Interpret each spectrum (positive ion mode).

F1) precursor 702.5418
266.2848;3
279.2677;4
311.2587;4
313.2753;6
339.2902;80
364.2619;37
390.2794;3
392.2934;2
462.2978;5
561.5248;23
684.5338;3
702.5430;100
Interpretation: Likely formula C39H76NO7P ([M+H]+, ion C39H77NO7P+). Class: Glycerophospholipids. (p = 1.00). It comes off at 7.0 min.
Peak formulas, by exact mass: 279.2677 C19H35O+; 311.2587 C19H35O3+; 313.2753 C19H37O3+; 339.2902 C21H39O3+; 390.2794 C20H41NO4P+; 462.2978 C23H45NO6P+; 561.5248 C37H69O3+; 684.5338 C39H75NO6P+ loss of H2O; 702.5430 C39H77NO7P+ precursor

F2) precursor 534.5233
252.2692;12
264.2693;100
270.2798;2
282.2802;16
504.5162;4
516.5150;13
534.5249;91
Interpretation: Composition C35H68NO2+; not identified further. Class: Sphingolipids. (p = 1.00). It comes off at 7.0 min.
Peak formulas, by exact mass: 252.2692 C17H34N+; 264.2693 C18H34N+; 282.2802 C18H36NO+; 516.5150 C35H66NO+ loss of H2O; 534.5249 C35H68NO2+ precursor

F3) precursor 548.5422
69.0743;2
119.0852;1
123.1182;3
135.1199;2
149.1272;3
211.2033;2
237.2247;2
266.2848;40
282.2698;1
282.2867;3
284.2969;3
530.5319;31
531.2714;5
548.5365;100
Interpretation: Composition C36H70NO2+; not identified further. (p = 0.98). It comes off at 7.0 min.
Peak formulas, by exact mass: 123.1182 C9H15+; 266.2848 C18H36N+; 284.2969 C18H38NO+; 530.5319 C36H68NO+ loss of H2O; 548.5365 C36H70NO2+ precursor
Ranked candidates for C36H69NO2 [M+H]+: N-(3-hydroxyoctadec-4-en-2-yl)octadec-9-enamide, CCCCCCCCC=CCCCCCCCC(=O)NC(C)C(O)C=CCCCCCCCCCCCCC 0.11; CCCCCCCCC=CCCCCCCCC(=O)NCCCCCCCCC=CCCCCCCCCO (in silico) 0.04; CCCCCCCCC=CCCCCCCCC(=O)NC(CO)CC=CCCCCCCCCCCCCC (in silico) 0.04; other 0.81

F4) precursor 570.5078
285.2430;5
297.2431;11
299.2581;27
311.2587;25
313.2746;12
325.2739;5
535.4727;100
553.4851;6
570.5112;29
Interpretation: diacylglycerol; DG 31:1; C34H64O5; [M+NH4]+. Sum composition; the individual chains are not resolved. It comes off at 7.1 min.
Peak formulas, by exact mass: 285.2430 C17H33O3+; 297.2431 C18H33O3+; 299.2581 C18H35O3+; 311.2587 C19H35O3+; 313.2746 C19H37O3+; 325.2739 C20H37O3+; 535.4727 C34H63O4+ loss of H2O + NH3; 553.4851 C34H65O5+ loss of NH3; 570.5112 C34H68NO5+ precursor

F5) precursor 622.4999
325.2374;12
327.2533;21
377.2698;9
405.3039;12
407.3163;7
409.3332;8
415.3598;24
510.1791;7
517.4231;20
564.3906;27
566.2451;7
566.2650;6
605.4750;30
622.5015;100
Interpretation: Level 3: TG 34:3 | C37H64O6 | [M+NH4]+. Only the total of carbons and double bonds is known. It comes off at 7.1 min.
Peak formulas, by exact mass: 325.2374 C19H33O4+; 327.2533 C19H35O4+; 377.2698 C23H37O4+; 405.3039 C25H41O4+; 407.3163 C25H43O4+; 409.3332 C25H45O4+; 415.3598 C28H47O2+; 517.4231 C33H57O4+; 605.4750 C37H65O6+ loss of NH3; 622.5015 C37H68NO6+ precursor

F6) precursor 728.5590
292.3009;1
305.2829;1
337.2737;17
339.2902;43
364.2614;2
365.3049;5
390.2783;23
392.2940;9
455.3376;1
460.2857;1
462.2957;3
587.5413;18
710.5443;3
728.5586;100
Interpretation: Likely formula C41H78NO7P ([M+H]+, ion C41H79NO7P+). (p = 0.99). It comes off at 7.1 min.
Peak formulas, by exact mass: 337.2737 C21H37O3+; 339.2902 C21H39O3+; 365.3049 C23H41O3+; 462.2957 C23H45NO6P+; 587.5413 C39H71O3+; 710.5443 C41H77NO6P+ loss of H2O; 728.5586 C41H79NO7P+ precursor

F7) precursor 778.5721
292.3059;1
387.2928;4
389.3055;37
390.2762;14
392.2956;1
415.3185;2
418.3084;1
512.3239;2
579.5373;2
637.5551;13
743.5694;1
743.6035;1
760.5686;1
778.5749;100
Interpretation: Likely formula C45H80NO7P ([M+H]+, ion C45H81NO7P+). Class: Glycerophospholipids. (p = 0.97). It comes off at 7.1 min.
Peak formulas, by exact mass: 389.3055 C25H41O3+; 390.2762 C20H41NO4P+; 415.3185 C27H43O3+; 579.5373 C37H71O4+; 778.5749 C45H81NO7P+ precursor

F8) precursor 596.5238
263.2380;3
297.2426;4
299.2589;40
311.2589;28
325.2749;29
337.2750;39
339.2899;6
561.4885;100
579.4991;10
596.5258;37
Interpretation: diacylglycerol; DG 33:2; C36H66O5; [M+NH4]+. Only the total of carbons and double bonds is known. It comes off at 7.2 min.
Peak formulas, by exact mass: 299.2589 C18H35O3+; 311.2589 C19H35O3+; 325.2749 C20H37O3+; 337.2750 C21H37O3+; 339.2899 C21H39O3+; 561.4885 C36H65O4+ loss of H2O + NH3; 579.4991 C36H67O5+ loss of NH3; 596.5258 C36H70NO5+ precursor

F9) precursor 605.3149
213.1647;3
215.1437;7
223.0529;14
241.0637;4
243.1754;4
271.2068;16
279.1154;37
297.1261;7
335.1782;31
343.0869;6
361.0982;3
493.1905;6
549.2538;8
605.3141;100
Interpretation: [M+H]+ of C33H50O6P2. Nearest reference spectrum Bis (2,4-di-tert-butylphenyl) pentaerythritol diphosphite, CC(C)(C)c1ccc(OP2OCC3(CO2)COP(Oc2ccc(C(C)(C)C)cc2C(C)(C)C)OC3)c(C(C)(C)C)c1; the fit is partial, so an isomer is as likely. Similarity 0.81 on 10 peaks. It comes off at 7.2 min.
Peak formulas, by exact mass: 213.1647 C16H21+; 215.1437 C15H19O+; 243.1754 C17H23O+; 271.2068 C19H27O+; 605.3141 C33H51O6P2+ precursor

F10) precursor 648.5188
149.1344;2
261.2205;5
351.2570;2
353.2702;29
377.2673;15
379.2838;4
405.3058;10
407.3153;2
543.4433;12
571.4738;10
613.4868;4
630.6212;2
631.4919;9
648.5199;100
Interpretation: Composition C39H70NO6+; not identified further. Class: Glycerolipids. (p = 0.91). It comes off at 7.2 min.
Peak formulas, by exact mass: 261.2205 C18H29O+; 353.2702 C21H37O4+; 377.2673 C23H37O4+; 379.2838 C23H39O4+; 407.3153 C25H43O4+; 543.4433 C35H59O4+; 571.4738 C37H63O4+ loss of C2H7NO2; 613.4868 C39H65O5+ loss of H2O + NH3; 631.4919 C39H67O6+ loss of NH3; 648.5199 C39H70NO6+ precursor

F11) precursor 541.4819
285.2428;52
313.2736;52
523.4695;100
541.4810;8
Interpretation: Likely formula C33H64O5 ([M+H]+, ion C33H65O5+). Class: Glycerolipids. (p = 1.00). It comes off at 7.2 min.
Peak formulas, by exact mass: 285.2428 C17H33O3+; 313.2736 C19H37O3+; 523.4695 C33H63O4+ loss of H2O; 541.4810 C33H65O5+ precursor

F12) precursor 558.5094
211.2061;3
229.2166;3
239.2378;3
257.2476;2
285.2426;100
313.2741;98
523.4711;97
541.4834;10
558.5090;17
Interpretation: Lipid: DG 14:0_16:0 (C33H64O5, [M+NH4]+). The spectrum gives chain length, not branching or attachment site. It comes off at 7.2 min.
Peak formulas, by exact mass: 285.2426 C17H33O3+; 313.2741 C19H37O3+; 523.4711 C33H63O4+ loss of H2O + NH3; 541.4834 C33H65O5+ loss of NH3; 558.5090 C33H68NO5+ precursor

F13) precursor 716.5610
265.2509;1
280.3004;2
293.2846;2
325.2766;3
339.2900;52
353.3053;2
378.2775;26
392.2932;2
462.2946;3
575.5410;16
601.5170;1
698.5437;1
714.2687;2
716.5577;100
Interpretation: Likely formula C40H78NO7P ([M+H]+, ion C40H79NO7P+). Class: Glycerophospholipids. (p = 1.00). It comes off at 7.2 min.
Peak formulas, by exact mass: 293.2846 C20H37O+; 339.2900 C21H39O3+; 353.3053 C22H41O3+; 575.5410 C38H71O3+; 716.5577 C40H79NO7P+ precursor

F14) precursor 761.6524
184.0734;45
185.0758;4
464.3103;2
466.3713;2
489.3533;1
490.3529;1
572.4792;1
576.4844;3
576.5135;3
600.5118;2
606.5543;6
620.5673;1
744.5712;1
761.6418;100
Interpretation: Lipid: SM 38:0;O2 (C43H89N2O6P, [M+H]+). Sum composition; the individual chains are not resolved. It comes off at 7.2 min.
Peak formulas, by exact mass: 184.0734 C5H15NO4P+; 576.5135 C33H71NO4P+

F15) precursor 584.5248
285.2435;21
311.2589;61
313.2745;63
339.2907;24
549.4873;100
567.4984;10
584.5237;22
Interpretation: Lipid: DG 32:1 (C35H66O5, [M+NH4]+). It comes off at 7.2 min.
Peak formulas, by exact mass: 285.2435 C17H33O3+; 311.2589 C19H35O3+; 313.2745 C19H37O3+; 339.2907 C21H39O3+; 549.4873 C35H65O4+ loss of H2O + NH3; 567.4984 C35H67O5+ loss of NH3; 584.5237 C35H70NO5+ precursor

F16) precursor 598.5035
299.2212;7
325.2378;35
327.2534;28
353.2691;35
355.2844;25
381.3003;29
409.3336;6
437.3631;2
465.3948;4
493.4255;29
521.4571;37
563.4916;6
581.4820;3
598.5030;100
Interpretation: Level 3: TG 32:1 | C35H64O6 | [M+NH4]+. Sum composition; the individual chains are not resolved. It comes off at 7.3 min.
Peak formulas, by exact mass: 299.2212 C17H31O4+; 325.2378 C19H33O4+; 327.2534 C19H35O4+; 353.2691 C21H37O4+; 355.2844 C21H39O4+; 381.3003 C23H41O4+; 409.3336 C25H45O4+; 437.3631 C27H49O4+; 465.3948 C29H53O4+; 493.4255 C31H57O4+; 521.4571 C33H61O4+ loss of C2H7NO2; 581.4820 C35H65O6+ loss of NH3; 598.5030 C35H68NO6+ precursor

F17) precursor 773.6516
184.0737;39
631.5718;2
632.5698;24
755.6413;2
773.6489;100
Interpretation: SM 39:1;O2, C44H89N2O6P, [M+H]+; sphingomyelin by its class-specific fragments. Sum composition; the individual chains are not resolved. It comes off at 7.3 min.
Peak formulas, by exact mass: 184.0737 C5H15NO4P+; 755.6413 C44H88N2O5P+ loss of H2O; 773.6489 C44H90N2O6P+ precursor

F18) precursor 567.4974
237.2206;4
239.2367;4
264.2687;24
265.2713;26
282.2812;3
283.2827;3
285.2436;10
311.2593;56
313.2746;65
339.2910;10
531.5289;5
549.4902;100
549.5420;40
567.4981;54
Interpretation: Likely formula C35H66O5 ([M+H]+, ion C35H67O5+). Class: Glycerolipids. (p = 0.99). It comes off at 7.3 min.
Peak formulas, by exact mass: 285.2436 C17H33O3+; 311.2593 C19H35O3+; 313.2746 C19H37O3+; 339.2910 C21H39O3+; 549.4902 C35H65O4+ loss of H2O; 567.4981 C35H67O5+ precursor

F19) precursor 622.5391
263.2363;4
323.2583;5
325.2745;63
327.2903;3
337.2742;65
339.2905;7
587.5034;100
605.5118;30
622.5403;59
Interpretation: DG 17:1_18:2, C38H68O5, [M+NH4]+; diacylglycerol by its class-specific fragments. Double-bond positions are not determined. It comes off at 7.3 min.
Peak formulas, by exact mass: 323.2583 C20H35O3+; 325.2745 C20H37O3+; 337.2742 C21H37O3+; 339.2905 C21H39O3+; 587.5034 C38H67O4+ loss of H2O + NH3; 605.5118 C38H69O5+ loss of NH3; 622.5403 C38H72NO5+ precursor

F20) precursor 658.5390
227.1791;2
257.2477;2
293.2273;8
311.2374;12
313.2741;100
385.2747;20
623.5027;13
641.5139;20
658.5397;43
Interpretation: diacylglycerol; DG 16:0_22:6; C41H68O5; [M+NH4]+. Double-bond positions are not determined. It comes off at 7.3 min.
Peak formulas, by exact mass: 293.2273 C22H29+; 311.2374 C22H31O+; 313.2741 C19H37O3+; 385.2747 C25H37O3+; 623.5027 C41H67O4+ loss of H2O + NH3; 641.5139 C41H69O5+ loss of NH3; 658.5397 C41H72NO5+ precursor

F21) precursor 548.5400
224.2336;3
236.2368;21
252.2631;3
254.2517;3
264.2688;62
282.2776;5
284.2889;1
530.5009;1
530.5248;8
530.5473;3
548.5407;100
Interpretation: Composition C36H70NO2+; not identified further. Class: Sphingolipids. (p = 1.00). It comes off at 7.3 min.
Peak formulas, by exact mass: 236.2368 C16H30N+; 264.2688 C18H34N+; 282.2776 C18H36NO+; 548.5407 C36H70NO2+ precursor

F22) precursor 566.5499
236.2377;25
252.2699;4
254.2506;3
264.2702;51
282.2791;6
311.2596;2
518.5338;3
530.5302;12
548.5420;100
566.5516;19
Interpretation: Cer 36:1;O2, C36H71NO3, [M+H]+; ceramide by its class-specific fragments. It comes off at 7.3 min.
Peak formulas, by exact mass: 236.2377 C16H30N+; 264.2702 C18H34N+; 282.2791 C18H36NO+; 530.5302 C36H68NO+ loss of 2 H2O; 548.5420 C36H70NO2+ loss of H2O; 566.5516 C36H72NO3+ precursor

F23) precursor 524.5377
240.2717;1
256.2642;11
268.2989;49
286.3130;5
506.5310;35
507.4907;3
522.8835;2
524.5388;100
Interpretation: Likely formula C34H69NO2 ([M+H]+, ion C34H70NO2+). (p = 0.98). It comes off at 7.4 min.
Peak formulas, by exact mass: 256.2642 C16H34NO+; 268.2989 C18H38N+; 286.3130 C18H40NO+; 506.5310 C34H68NO+ loss of H2O; 524.5388 C34H70NO2+ precursor
Ranked candidates for C34H69NO2 [M+H]+: N-[(2S,3R)-3-hydroxyoctadecan-2-yl]hexadecanamide, CCCCCCCCCCCCCCCC(=O)NC(C)C(O)CCCCCCCCCCCCCCC 0.30; other 0.70

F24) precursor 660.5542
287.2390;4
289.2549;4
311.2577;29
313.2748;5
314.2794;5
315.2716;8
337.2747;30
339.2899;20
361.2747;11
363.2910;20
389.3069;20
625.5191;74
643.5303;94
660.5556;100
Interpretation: Fragments are those of a diacylglycerol. Mass fits DG 38:5, C41H70O5, as [M+NH4]+. It comes off at 7.4 min.
Peak formulas, by exact mass: 289.2549 C20H33O+; 311.2577 C19H35O3+; 313.2748 C19H37O3+; 315.2716 C22H35O+; 337.2747 C21H37O3+; 339.2899 C21H39O3+; 361.2747 C23H37O3+; 363.2910 C23H39O3+; 389.3069 C25H41O3+; 625.5191 C41H69O4+ loss of H2O + NH3; 643.5303 C41H71O5+ loss of NH3; 660.5556 C41H74NO5+ precursor

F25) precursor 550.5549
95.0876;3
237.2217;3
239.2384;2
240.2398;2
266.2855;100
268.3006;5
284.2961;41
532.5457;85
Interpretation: Composition C36H72NO2+; not identified further. (p = 1.00). It comes off at 7.4 min.
Peak formulas, by exact mass: 266.2855 C18H36N+; 268.3006 C18H38N+; 284.2961 C18H38NO+; 532.5457 C36H70NO+ loss of H2O

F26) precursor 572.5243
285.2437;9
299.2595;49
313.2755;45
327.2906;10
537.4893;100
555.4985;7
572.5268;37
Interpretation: Level 3: DG 15:0_16:0 | C34H66O5 | [M+NH4]+. The spectrum gives chain length, not branching or attachment site. It comes off at 7.4 min.
Peak formulas, by exact mass: 285.2437 C17H33O3+; 299.2595 C18H35O3+; 313.2755 C19H37O3+; 327.2906 C20H39O3+; 537.4893 C34H65O4+ loss of H2O + NH3; 555.4985 C34H67O5+ loss of NH3; 572.5268 C34H70NO5+ precursor

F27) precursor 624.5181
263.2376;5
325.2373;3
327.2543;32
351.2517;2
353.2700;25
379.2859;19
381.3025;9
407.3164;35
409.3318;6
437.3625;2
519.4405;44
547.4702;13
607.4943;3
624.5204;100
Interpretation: [M+NH4]+ of TG 34:2, C37H66O6 (rule-based lipid annotation). Sum composition; the individual chains are not resolved. It comes off at 7.4 min.
Peak formulas, by exact mass: 263.2376 C18H31O+; 325.2373 C19H33O4+; 327.2543 C19H35O4+; 351.2517 C21H35O4+; 353.2700 C21H37O4+; 379.2859 C23H39O4+; 381.3025 C23H41O4+; 407.3164 C25H43O4+; 409.3318 C25H45O4+; 437.3625 C27H49O4+; 519.4405 C33H59O4+; 547.4702 C35H63O4+ loss of C2H7NO2; 607.4943 C37H67O6+ loss of NH3; 624.5204 C37H70NO6+ precursor

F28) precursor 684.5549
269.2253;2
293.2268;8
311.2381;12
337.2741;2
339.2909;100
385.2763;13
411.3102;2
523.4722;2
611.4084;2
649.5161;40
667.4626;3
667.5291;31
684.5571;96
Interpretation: diacylglycerol; DG 18:1_22:6; C43H70O5; [M+NH4]+. It comes off at 7.4 min.
Peak formulas, by exact mass: 293.2268 C22H29+; 311.2381 C22H31O+; 339.2909 C21H39O3+; 385.2763 C25H37O3+; 649.5161 C43H69O4+ loss of H2O + NH3; 667.5291 C43H71O5+ loss of NH3; 684.5571 C43H74NO5+ precursor

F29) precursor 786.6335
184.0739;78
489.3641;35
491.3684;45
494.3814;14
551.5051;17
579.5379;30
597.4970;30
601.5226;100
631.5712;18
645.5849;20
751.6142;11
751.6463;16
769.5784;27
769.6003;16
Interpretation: The ion is best explained as C45H89NO7P+. It comes off at 7.4 min.
Peak formulas, by exact mass: 184.0739 C5H15NO4P+; 551.5051 C35H67O4+; 579.5379 C37H71O4+; 631.5712 C41H75O4+; 645.5849 C42H77O4+

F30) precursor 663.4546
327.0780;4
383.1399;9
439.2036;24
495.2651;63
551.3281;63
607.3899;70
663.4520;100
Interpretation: C42H63O4P, seen as [M+H]+. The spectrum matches Tris(2,4-di-tert-butylphenyl)phosphate, c1(OP(=O)(Oc2ccc(C(C)(C)C)cc2C(C)(C)C)Oc2ccc(C(C)(C)C)cc2C(C)(C)C)ccc(C(C)(C)C)cc1C(C)(C)C (MSI level 2). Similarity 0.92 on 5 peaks. It comes off at 7.5 min.
Peak formulas, by exact mass: 383.1399 C22H24O4P+; 439.2036 C26H32O4P+; 495.2651 C30H40O4P+; 551.3281 C34H48O4P+; 607.3899 C38H56O4P+ loss of C4H8; 663.4520 C42H64O4P+ precursor

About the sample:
Source: Homo sapiens
Dose: 1 uM
Method: positive ion mode
Material: white adipose tissue
Time: 7 days
Data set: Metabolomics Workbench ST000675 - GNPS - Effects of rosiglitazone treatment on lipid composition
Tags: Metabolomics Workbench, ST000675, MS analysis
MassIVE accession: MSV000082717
